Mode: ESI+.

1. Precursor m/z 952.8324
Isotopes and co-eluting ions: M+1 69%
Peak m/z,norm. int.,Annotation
102.128,100,
103.131,15,
103.910,6,
121.101,7,C9H13+
128.152,7,
187.148,6,C14H19+
201.164,7,C15H21+
202.078,25,
265.253,5,C18H33O+
287.238,7,C20H31O+
295.241,8,C22H31+
313.253,15,C22H33O+
341.305,10,C21H41O3+
447.909,6,
577.521,8,
601.519,7,C39H69O4+
603.534,10,C39H71O4+
605.550,84,C39H73O4+
606.556,7,
625.517,19,C41H69O4+
629.551,10,C41H73O4+
631.566,10,C41H75O4+
651.536,53,C43H71O4+
653.550,78,C43H73O4+
679.568,7,
Annotation: The ion is C61H110NO6+. Likely class: Glycerolipids. Observed at 12.5 min. Energy setting: 23.

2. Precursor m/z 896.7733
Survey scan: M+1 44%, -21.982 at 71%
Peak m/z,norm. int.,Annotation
97.101,1,
202.078,2,
263.236,1,
265.253,1,
337.274,1,
582.549,2,
583.554,3,
592.541,1,
594.549,1,
595.555,1,
596.567,12,
597.490,1,
597.570,21,
599.504,13,C39H67O4+
599.566,1,
600.506,1,
601.518,2,C39H69O4+
608.567,8,
609.569,13,
610.581,2,
611.585,2,
613.516,1,
614.522,2,
622.578,1,C39H76NO4+
623.587,1,
626.518,1,
879.745,1,
896.777,100,precursor
Annotation: Formula only (level 4): ion C57H102NO6+; adduct uncertain. Observed at 12.5 min. Energy setting: 23.

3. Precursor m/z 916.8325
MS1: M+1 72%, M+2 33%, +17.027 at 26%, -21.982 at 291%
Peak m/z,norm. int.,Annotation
156.018,1,
202.078,6,
205.857,2,
265.253,3,
339.291,2,
421.786,1,
498.131,1,
540.259,2,
575.502,3,
577.518,1,
589.519,20,C38H69O4+
590.524,2,
591.534,6,C38H71O4+
593.548,1,
603.534,53,C39H71O4+
604.538,2,
605.966,1,
615.532,2,
617.550,100,C40H73O4+
618.554,6,
628.714,1,
629.549,9,C41H73O4+
631.566,24,C41H75O4+
643.568,2,
645.582,4,C42H77O4+
857.754,3,
858.759,14,
Annotation: Tentative composition C58H110NO6+. Observed at 12.6 min. Energy setting: 23.

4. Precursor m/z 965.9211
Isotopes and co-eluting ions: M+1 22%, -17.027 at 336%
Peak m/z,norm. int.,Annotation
102.128,100,C6H16N+
103.131,25,
104.135,3,
202.078,9,
416.052,2,
562.303,2,
Annotation: The ion is C60H121N2O6+. Another ion of the same compound would help confirm this. Observed at 12.7 min. Energy setting: 23.

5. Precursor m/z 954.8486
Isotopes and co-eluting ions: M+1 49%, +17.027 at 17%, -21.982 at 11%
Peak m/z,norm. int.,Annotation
102.128,12,
109.101,6,C8H13+
172.043,5,
202.078,21,
339.290,8,C21H39O3+
535.426,4,
603.534,49,C39H71O4+
605.550,13,C39H73O4+
608.560,4,C38H74NO4+
627.533,11,
629.551,12,C41H73O4+
631.566,9,C41H75O4+
653.544,6,
655.566,100,C43H75O4+
657.580,7,C43H77O4+
681.581,11,C45H77O4+
Annotation: The ion is C61H112NO6+. Likely class: Glycerolipids. Observed at 12.7 min. Energy setting: 23.

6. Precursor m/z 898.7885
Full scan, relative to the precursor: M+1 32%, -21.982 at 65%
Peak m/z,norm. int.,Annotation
202.078,1,
431.387,1,
571.554,1,
582.550,1,
583.553,1,
584.565,1,
585.567,2,
596.566,5,
597.569,7,
598.580,3,
599.503,8,C39H67O4+
599.584,5,
600.507,2,
601.518,13,C39H69O4+
602.522,1,
603.535,2,C39H71O4+
610.581,6,
611.584,11,
612.590,1,
613.600,1,
614.517,2,
616.535,1,
624.599,1,
625.600,1,
628.536,1,
881.759,1,C57H101O6+ (loss of NH3)
898.791,100,precursor
Annotation: Formula only (level 4): ion C57H104NO6+; adduct uncertain. Observed at 12.9 min. Energy setting: 23.

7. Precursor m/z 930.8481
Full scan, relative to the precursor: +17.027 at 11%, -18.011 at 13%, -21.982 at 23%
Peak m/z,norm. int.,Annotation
102.128,11,
125.015,9,
147.820,9,
202.078,44,
281.862,11,
317.286,13,
358.202,9,
576.026,10,
579.536,87,
601.520,19,C39H69O4+
603.534,31,C39H71O4+
605.551,23,C39H73O4+
607.567,17,C39H75O4+
629.550,100,C41H73O4+
631.566,78,C41H75O4+
633.580,20,C41H77O4+
643.564,99,C42H75O4+
657.582,57,C43H77O4+
930.840,18,precursor
Annotation: The ion is C59H112NO6+. Likely class: Glycerolipids. Observed at 13.0 min. Energy setting: 23.

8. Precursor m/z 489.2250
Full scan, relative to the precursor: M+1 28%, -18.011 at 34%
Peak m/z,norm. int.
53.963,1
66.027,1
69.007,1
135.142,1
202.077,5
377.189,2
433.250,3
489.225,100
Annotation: Unassigned. Observed at 13.1 min. Energy setting: 23.

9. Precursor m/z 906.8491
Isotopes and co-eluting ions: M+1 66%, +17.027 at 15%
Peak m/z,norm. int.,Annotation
102.128,15,
113.922,5,
202.078,17,
203.082,5,
219.160,4,
239.096,5,
299.061,8,
310.796,4,
355.070,15,
429.090,10,
571.042,5,
577.520,9,C37H69O4+
579.535,12,C37H71O4+
591.534,14,C38H71O4+
605.550,100,C39H73O4+
606.556,10,
607.565,53,C39H75O4+
607.617,6,
608.572,7,
619.565,34,C40H75O4+
621.581,14,C40H77O4+
633.581,16,C41H77O4+
635.599,5,
639.431,5,
906.842,11,precursor
Annotation: The ion is C57H112NO6+. Likely class: Glycerolipids. Observed at 13.2 min. Energy setting: 23.

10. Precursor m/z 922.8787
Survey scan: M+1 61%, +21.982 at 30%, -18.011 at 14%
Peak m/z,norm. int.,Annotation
102.128,10,
166.884,6,
202.078,20,
565.521,17,C36H69O4+
579.533,43,C37H71O4+
593.551,16,C38H73O4+
607.567,11,C39H75O4+
621.583,25,C40H77O4+
635.597,100,C41H79O4+
649.613,34,C42H81O4+
663.624,9,
721.538,6,
817.424,6,
Annotation: The ion is C58H116NO6+. Likely class: Glycerolipids. Observed at 13.6 min. Energy setting: 23.

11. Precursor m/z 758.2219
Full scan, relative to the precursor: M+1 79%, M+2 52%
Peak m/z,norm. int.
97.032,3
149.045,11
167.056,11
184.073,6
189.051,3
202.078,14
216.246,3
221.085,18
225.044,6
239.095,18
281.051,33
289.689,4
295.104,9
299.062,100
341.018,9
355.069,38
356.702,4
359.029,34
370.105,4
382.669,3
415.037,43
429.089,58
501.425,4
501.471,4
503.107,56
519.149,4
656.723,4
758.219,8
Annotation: Unknown. Observed at 13.7 min. Energy setting: 23.

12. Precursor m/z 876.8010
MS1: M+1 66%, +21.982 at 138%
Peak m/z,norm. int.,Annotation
102.128,34,
141.959,4,
202.078,15,
286.850,4,
322.839,4,
520.278,4,
575.503,17,C37H67O4+
577.519,100,C37H69O4+
578.522,8,
579.532,6,
603.534,59,C39H71O4+
737.421,4,
804.218,4,
Annotation: The ion is C55H106NO6+. Likely class: Glycerolipids. Observed at 13.7 min. Energy setting: 23.

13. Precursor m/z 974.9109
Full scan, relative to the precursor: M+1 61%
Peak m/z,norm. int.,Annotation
109.855,15,
202.078,80,
317.943,14,
513.685,14,
563.506,17,
577.519,31,C37H69O4+
591.535,76,C38H71O4+
673.611,27,C44H81O4+
675.627,100,C44H83O4+
687.627,94,C45H83O4+
701.645,22,C46H85O4+
710.575,16,
881.649,16,
Annotation: triacylglycerol; TG 59:2; C62H116O6; [M+NH4]+. Sum composition; the individual chains are not resolved. Observed at 13.7 min. Energy setting: 23.

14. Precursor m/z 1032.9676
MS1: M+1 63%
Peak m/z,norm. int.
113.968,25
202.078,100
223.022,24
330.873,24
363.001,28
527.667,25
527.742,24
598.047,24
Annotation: Not annotated. Observed at 13.8 min. Energy setting: 23.

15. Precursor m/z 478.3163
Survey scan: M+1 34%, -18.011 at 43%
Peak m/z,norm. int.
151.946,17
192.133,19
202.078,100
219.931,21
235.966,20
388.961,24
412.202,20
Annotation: Not annotated. Observed at 14.0 min. Energy setting: 23.

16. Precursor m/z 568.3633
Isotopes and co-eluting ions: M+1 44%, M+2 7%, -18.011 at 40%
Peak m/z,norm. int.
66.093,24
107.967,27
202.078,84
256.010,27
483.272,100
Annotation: No annotation. Observed at 21.7 min. Energy setting: 23.

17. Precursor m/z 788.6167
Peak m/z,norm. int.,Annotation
87.060,7,
97.109,6,
108.847,6,
153.074,6,
155.055,7,
169.809,6,
184.073,100,C5H15NO4P+
184.854,6,
202.077,29,
272.910,6,
312.123,6,
508.591,6,
603.533,18,C39H71O4+
648.179,6,
726.663,6,
788.615,27,precursor
Annotation: C44H87NO8P+; most likely C44H86NO8P as [M+H]+. No structure assigned. Likely class: Glycerophospholipids. Observed at 22.4 min. Energy setting: 23.

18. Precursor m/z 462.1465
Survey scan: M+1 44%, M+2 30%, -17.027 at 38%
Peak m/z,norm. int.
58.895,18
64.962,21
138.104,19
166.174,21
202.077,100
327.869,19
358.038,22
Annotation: Unknown. Observed at 23.2 min. Energy setting: 23.

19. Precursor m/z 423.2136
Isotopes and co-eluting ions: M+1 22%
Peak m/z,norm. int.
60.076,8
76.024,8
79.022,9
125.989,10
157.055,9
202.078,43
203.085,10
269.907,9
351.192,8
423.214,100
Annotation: Unassigned. Observed at 23.6 min. Energy setting: 23.

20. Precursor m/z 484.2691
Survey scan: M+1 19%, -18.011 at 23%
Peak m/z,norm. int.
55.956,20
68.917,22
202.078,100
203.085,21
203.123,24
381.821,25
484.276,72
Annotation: No annotation. Observed at 25.1 min. Energy setting: 23.

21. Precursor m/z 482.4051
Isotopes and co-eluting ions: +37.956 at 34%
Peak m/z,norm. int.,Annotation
89.060,18,
133.086,21,
157.130,15,
170.094,12,
202.078,55,
220.968,14,
283.175,100,C12H27O7+
321.924,14,
384.061,16,
Annotation: C25H56NO7+; most likely C25H52O7 as [M+NH4]+. No structure assigned. Observed at 26.8 min. Energy setting: 23.
Ranked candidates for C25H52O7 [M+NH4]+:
- 12% CCCCCCCCCCCCCOCCOCCOCCOCCOCCOCCO
- 6% CCCCCCCCCCCC(C)OCCOCCOCCOCCOCCOCCO (in silico)
- 82% something else

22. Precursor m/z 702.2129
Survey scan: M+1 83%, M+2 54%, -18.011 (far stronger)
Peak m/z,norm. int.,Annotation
77.930,21,
128.948,27,CH2FO2S2+
143.834,21,
201.245,23,
202.077,100,
276.267,24,
371.101,25,
451.065,20,
463.188,22,
Annotation: Level 4: C38H32FN7O2S2 | [M+H]+. Observed at 27.2 min. Energy setting: 23.

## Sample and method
Source: Homo sapiens
Instrument: Thermo Orbitrap Exploris 240
Preparation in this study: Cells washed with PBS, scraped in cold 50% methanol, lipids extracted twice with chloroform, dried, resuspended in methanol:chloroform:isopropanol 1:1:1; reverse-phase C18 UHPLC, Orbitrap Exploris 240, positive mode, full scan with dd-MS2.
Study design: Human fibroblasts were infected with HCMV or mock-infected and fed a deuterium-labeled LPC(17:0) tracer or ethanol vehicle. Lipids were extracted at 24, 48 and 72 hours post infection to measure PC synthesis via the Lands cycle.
Sample: material: cultured fibroblast cells; treatment: HCMV infection (TB40/E-GFP); time: 24 hours post infection; strain: HFF-hTERT fibroblasts
Project: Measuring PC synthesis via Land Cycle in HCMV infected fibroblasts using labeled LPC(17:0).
